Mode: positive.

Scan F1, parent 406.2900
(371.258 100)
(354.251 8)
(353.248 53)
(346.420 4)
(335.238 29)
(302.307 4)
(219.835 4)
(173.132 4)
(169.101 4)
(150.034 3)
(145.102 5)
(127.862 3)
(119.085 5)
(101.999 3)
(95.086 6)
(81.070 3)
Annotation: No annotation. RT = 4.2 min

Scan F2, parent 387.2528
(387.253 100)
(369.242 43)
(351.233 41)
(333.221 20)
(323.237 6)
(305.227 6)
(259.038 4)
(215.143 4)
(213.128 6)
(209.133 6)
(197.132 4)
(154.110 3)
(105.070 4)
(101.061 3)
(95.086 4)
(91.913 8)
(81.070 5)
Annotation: Ion formula C24H35O4+; adduct and structure open. Class: Steroids and steroid derivatives. RT = 4.4 min.
Assigned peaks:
- 387.253: precursor
- 369.242: C24H33O3+ (loss of H2O)
- 351.233: C24H31O2+ (loss of 2 H2O)
- 333.221: C24H29O+ (loss of 3 H2O)
- 323.237: C23H31O+ (loss of CH2O2 + H2O)
- 305.227: C23H29+ (loss of CH6O4)
- 215.143: C15H19O+
- 213.128: C15H17O+
- 209.133: C16H17+
- 197.132: C15H17+
- 105.070: C8H9+
- 95.086: C7H11+
- 81.070: C6H9+

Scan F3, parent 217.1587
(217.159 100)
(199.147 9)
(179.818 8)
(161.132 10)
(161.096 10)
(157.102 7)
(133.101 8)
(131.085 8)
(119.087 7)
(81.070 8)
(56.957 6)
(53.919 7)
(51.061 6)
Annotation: Ion formula C15H21O+; adduct and structure open. RT = 4.3 min.
Assigned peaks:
- 217.159: precursor
- 199.147: C15H19+ (loss of H2O)
- 161.132: C12H17+ (loss of C3H4O)
- 161.096: C11H13O+ (loss of C4H8)
- 133.101: C10H13+ (loss of C5H8O)
- 131.085: C10H11+ (loss of C5H10O)
- 81.070: C6H9+

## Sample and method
Source: Mus musculus
Instrument: Q Exactive
Sample: social defeat: SHC; latitude and longitude as deposited: 40.10 N, 107.25 W; treatment: vehicle (borate-buffered saline); method: C18 reverse phase, positive mode, Q Exactive; material: feces; time: day -1; strain: C57BL/6N; setting: chronic disruption of rhythms
Study: ONR Primary - Stool
MassIVE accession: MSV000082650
